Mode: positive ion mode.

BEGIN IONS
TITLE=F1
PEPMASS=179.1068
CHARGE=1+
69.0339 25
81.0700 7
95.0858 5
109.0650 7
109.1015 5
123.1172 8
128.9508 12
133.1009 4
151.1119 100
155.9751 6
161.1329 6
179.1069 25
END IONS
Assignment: Fragments: 151.1119 C10H15O+, 123.1172 C9H15+, 109.1015 C8H13+, 109.0650 C7H9O+, 81.0700 C6H9+, 69.0339 C4H5O+. Composition C11H15O2+; not identified further. Retention time: 9.6 min.

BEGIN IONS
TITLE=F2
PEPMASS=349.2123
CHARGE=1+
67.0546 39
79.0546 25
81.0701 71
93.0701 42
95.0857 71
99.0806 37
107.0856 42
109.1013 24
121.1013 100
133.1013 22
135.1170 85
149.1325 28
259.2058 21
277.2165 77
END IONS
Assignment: Best formula C19H28N2O4 as [M+H]+; not identified further. Retention time: 9.6 min.

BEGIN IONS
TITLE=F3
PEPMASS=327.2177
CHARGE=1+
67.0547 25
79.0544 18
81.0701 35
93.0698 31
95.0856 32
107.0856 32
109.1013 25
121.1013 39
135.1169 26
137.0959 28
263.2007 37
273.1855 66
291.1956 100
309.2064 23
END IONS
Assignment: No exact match. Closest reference: FA 18:2;O3 ([M+H-H2O]+ 311.2217), shifted by +15.9949 (+O). That gives C18H31O5+. Probably an extra oxygen (hydroxylated or oxidized form); the site is not known. The formula is firmer than the structure. Retention time: 9.6 min.

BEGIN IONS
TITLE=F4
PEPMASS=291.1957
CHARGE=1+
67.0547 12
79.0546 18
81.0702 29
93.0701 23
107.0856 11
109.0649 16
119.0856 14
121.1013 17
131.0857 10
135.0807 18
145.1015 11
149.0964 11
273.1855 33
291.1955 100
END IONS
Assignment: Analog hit: FA 18:2;O3 | [M+H-2H2O]+ | delta -2.0157 | -H2. That gives C18H27O3+. The scaffold is a hypothesis. Co-elutes with F3, which gives this ion as a fragment: possibly formed in the source. Retention time: 9.6 min.

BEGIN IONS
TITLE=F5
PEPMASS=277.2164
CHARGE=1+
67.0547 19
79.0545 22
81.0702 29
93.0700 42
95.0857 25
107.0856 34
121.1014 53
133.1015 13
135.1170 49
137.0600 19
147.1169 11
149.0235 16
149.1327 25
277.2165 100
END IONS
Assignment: Assigned ions: 149.1327 C11H17+, 107.0856 C8H11+, 93.0700 C7H9+, 81.0702 C6H9+. Composition C18H29O2+; not identified further. Possibly an in-source product of F2. Retention time: 9.6 min.

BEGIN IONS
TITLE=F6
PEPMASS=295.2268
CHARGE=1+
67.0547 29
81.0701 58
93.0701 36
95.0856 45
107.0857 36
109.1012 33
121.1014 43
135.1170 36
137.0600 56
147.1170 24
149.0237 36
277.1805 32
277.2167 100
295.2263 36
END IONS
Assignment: Composition C18H31O3+; not identified further. Retention time: 9.6 min.

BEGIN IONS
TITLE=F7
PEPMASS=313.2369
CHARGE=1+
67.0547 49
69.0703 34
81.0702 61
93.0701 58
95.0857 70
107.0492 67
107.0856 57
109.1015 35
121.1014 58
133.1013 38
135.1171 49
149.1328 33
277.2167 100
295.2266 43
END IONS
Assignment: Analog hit: FA 18:2;O3 | [M+H-H2O]+ | delta +2.0157 | +H2. Ion formula C18H33O4+. Reads as two more hydrogens (a reduced form). The link is tentative. Retention time: 9.7 min.

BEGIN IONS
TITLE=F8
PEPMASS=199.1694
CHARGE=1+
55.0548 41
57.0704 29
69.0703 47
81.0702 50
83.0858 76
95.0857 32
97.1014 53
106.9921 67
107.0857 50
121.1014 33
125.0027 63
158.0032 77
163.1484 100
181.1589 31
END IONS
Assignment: Assigned ions: 163.1484 C12H19+, 97.1014 C7H13+, 83.0858 C6H11+. Composition C12H23O2+; not identified further. Retention time: 9.7 min.

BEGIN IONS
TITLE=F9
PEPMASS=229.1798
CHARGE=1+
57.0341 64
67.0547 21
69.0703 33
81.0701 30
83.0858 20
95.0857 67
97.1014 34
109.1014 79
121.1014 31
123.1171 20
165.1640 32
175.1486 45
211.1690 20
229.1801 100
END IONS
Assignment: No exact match. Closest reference: FA 18:2;O ([M+H]+ 297.2424), shifted by -68.0626 (-C5H8). So [M+H]+ of C13H24O3. Treat the relationship as a lead only. Retention time: 9.7 min.

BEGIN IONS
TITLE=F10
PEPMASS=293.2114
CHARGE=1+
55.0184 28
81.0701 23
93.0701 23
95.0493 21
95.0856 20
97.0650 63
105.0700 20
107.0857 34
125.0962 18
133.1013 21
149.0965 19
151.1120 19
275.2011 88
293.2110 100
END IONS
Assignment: Fragment formulas: 275.2011 C18H27O2+, 107.0857 C8H11+, 97.0650 C6H9O+. Composition C18H29O3+; not identified further. Retention time: 9.7 min.

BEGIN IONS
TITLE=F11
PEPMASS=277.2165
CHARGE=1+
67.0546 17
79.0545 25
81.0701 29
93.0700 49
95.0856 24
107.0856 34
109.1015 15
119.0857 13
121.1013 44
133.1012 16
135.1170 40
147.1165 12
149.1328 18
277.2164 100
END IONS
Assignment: Main product ions: 107.0856 C8H11+, 93.0700 C7H9+, 81.0701 C6H9+. Composition C18H29O2+; not identified further. Retention time: 9.7 min.

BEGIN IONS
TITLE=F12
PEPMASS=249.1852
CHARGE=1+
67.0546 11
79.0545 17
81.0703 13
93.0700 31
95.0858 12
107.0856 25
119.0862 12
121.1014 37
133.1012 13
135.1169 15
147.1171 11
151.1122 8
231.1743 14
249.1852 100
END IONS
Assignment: Assigned ions: 231.1743 C16H23O+, 107.0856 C8H11+, 93.0700 C7H9+, 79.0545 C6H7+. Composition C16H25O2+; not identified further. Retention time: 9.7 min.

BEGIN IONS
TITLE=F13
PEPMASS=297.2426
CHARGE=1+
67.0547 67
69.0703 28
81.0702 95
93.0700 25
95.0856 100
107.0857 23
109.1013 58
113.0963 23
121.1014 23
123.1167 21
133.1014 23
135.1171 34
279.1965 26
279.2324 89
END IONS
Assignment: Fragment formulas: 95.0856 C7H11+, 81.0702 C6H9+. Composition C18H33O3+; not identified further. Retention time: 9.7 min.

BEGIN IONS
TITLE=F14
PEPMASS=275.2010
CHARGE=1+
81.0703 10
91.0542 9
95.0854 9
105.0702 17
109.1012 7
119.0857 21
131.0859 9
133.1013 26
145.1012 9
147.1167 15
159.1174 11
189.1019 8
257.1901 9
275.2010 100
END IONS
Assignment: Composition C18H27O2+; not identified further. Class: Fatty Acyls. Possibly formed in the source. Retention time: 9.7 min.

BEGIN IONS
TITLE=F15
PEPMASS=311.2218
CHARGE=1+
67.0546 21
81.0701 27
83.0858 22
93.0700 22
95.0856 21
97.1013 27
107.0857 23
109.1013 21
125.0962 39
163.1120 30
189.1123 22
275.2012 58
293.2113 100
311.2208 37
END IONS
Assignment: Composition C18H31O4+; not identified further. Retention time: 9.8 min.

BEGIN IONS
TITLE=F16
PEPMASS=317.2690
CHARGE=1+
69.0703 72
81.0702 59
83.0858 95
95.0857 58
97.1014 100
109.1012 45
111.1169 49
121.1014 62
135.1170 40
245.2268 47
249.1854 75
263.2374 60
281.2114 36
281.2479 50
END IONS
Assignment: Fragment formulas: 97.1014 C7H13+, 83.0858 C6H11+. C18H37O4+; most likely C18H36O4 as [M+H]+. No structure assigned. Retention time: 9.8 min.

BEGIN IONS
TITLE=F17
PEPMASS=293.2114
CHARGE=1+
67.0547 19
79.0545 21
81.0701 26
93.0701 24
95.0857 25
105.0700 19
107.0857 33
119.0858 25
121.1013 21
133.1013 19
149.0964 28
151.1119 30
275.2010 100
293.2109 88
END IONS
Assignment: Fragments: 275.2010 C18H27O2+, 151.1119 C10H15O+, 107.0857 C8H11+. Composition C18H29O3+; not identified further. Retention time: 9.8 min.

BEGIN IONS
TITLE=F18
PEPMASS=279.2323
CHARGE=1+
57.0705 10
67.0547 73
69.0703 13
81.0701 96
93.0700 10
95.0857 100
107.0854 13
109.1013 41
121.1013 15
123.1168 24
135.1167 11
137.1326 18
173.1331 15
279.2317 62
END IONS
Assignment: Composition C18H31O2+; not identified further. Class: Fatty Acyls. Retention time: 9.8 min.

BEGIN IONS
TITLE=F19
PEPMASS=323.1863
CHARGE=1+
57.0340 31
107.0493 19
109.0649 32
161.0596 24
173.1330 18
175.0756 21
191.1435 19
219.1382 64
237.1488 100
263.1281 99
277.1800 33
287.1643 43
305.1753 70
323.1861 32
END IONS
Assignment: Assigned ions: 305.1753 C18H25O4+, 263.1281 C15H19O4+, 237.1488 C14H21O3+. Composition C18H27O5+; not identified further. Retention time: 9.8 min.

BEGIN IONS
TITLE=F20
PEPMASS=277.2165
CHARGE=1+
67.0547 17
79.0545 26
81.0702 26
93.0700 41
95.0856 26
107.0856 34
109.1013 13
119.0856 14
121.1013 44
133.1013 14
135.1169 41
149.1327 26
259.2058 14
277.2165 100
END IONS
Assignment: Fragment formulas: 107.0856 C8H11+, 95.0856 C7H11+, 93.0700 C7H9+. Composition C18H29O2+; not identified further. Retention time: 9.8 min.

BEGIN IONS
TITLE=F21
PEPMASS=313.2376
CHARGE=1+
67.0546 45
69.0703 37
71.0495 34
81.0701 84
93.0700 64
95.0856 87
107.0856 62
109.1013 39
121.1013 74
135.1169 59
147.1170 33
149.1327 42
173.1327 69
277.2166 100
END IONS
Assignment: Main product ions: 277.2166 C18H29O2+, 95.0856 C7H11+, 81.0701 C6H9+. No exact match. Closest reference: FA 18:2;O3 ([M+H-H2O]+ 311.2217), shifted by +2.0157 (+H2). Ion formula C18H33O4+. Reads as two more hydrogens (a reduced form). The scaffold is a hypothesis. Retention time: 9.8 min.

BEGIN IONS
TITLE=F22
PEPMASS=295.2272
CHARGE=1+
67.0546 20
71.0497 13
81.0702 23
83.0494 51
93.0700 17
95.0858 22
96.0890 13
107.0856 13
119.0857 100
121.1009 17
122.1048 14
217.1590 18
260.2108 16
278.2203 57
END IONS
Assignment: Composition C18H31O3+; not identified further. Retention time: 9.9 min.
Ranked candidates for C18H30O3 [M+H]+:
  CCCC1OC1CCC(=CCCC(C)=CC(=O)OC)CC, p=0.16
  juvenile hormone I, CCC(=CCCC(C)=CC(=O)OC)CCC1OC1(C)CC, p=0.11
  CCC(=CCCC(C)=CC(=O)OC)CCCC1OC1(C)C, p=0.05
  not listed, p=0.68

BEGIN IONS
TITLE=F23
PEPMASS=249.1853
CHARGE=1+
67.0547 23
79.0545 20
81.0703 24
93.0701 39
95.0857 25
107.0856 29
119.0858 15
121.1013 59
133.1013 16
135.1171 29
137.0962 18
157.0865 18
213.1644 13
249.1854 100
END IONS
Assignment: Composition C16H25O2+; not identified further. Retention time: 9.9 min.

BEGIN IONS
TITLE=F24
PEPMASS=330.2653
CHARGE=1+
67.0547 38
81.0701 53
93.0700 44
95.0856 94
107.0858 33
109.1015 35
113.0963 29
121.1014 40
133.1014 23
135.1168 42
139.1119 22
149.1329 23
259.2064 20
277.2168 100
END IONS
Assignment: C18H36NO4+; most likely C18H32O4 as [M+NH4]+. No structure assigned. Retention time: 9.9 min.

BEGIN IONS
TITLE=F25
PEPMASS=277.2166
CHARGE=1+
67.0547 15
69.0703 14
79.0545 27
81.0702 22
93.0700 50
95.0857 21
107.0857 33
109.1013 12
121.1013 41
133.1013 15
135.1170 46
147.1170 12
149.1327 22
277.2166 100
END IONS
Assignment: Fragment formulas: 107.0857 C8H11+, 93.0700 C7H9+, 81.0702 C6H9+, 79.0545 C6H7+. Composition C18H29O2+; not identified further. Retention time: 9.9 min.

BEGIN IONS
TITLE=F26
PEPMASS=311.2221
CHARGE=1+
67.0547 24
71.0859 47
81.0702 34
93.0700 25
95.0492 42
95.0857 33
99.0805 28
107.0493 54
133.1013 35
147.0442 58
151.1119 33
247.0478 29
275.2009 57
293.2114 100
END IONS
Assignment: Composition C18H31O4+; not identified further. Retention time: 10.0 min.

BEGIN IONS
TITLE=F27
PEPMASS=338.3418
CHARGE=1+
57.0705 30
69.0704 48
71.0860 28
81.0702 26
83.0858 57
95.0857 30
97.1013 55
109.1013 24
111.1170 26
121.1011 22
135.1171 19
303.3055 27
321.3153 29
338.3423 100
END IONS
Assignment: Lipid FA 22:1 amide (C22H43NO, [M+H]+), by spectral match. Retention time: 10.0 min.

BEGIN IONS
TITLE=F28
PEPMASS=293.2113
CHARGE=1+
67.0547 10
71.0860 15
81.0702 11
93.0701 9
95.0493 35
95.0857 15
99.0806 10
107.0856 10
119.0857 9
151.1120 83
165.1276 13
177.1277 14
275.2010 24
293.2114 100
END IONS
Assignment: Composition C18H29O3+; not identified further. Possibly formed in the source. May be an in-source fragment of F26. Retention time: 10.0 min.

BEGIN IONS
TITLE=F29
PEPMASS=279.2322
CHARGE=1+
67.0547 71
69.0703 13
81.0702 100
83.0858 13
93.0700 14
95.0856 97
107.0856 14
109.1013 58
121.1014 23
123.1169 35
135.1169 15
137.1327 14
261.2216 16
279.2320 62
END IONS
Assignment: Peaks explained: 261.2216 C18H29O+, 123.1169 C9H15+, 109.1013 C8H13+, 95.0856 C7H11+, 81.0702 C6H9+, 67.0547 C5H7+. Composition C18H31O2+; not identified further. Retention time: 10.0 min.

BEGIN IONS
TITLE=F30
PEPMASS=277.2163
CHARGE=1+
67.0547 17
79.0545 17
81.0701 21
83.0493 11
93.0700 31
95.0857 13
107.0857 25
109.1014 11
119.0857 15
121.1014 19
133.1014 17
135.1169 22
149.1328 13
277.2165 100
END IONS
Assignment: Composition C18H29O2+; not identified further. Retention time: 10.1 min.

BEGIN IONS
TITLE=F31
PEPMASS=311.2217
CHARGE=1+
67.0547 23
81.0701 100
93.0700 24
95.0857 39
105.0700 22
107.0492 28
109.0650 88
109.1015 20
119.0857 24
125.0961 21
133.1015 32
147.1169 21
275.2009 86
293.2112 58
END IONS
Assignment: Fragments: 293.2112 C18H29O3+, 275.2009 C18H27O2+, 109.0650 C7H9O+, 81.0701 C6H9+. Composition C18H31O4+; not identified further. Retention time: 10.1 min.

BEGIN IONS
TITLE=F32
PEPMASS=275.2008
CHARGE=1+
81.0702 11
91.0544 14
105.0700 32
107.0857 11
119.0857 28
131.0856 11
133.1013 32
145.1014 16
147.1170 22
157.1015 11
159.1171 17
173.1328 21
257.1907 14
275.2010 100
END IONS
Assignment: Fragments: 173.1328 C13H17+, 159.1171 C12H15+, 147.1170 C11H15+, 145.1014 C11H13+, 119.0857 C9H11+, 105.0700 C8H9+. Composition C18H27O2+; not identified further. Class: Fatty Acyls. Retention time: 10.1 min.

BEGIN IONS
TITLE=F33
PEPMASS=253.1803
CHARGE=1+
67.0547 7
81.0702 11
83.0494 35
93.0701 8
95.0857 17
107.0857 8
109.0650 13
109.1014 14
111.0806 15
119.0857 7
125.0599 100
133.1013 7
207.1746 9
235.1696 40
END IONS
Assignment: Level 3: related to the [M+H]+ ion of b-Caryophyllene oxide, C=C1CCC2OC2(C)CCC2C1CC2(C)C, with +O2 (+31.9898 Da). Formula C15H24O3, [M+H]+. The scaffold is a hypothesis. Retention time: 10.1 min.

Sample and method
Instrument: Q Exactive
Study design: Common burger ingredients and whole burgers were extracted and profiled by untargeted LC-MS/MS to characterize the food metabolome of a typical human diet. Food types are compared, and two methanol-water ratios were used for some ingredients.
Extract: methanol-water 1:1
Material: Pickles
Method: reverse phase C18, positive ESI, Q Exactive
Study: Burger ingredients common human diet
Tags: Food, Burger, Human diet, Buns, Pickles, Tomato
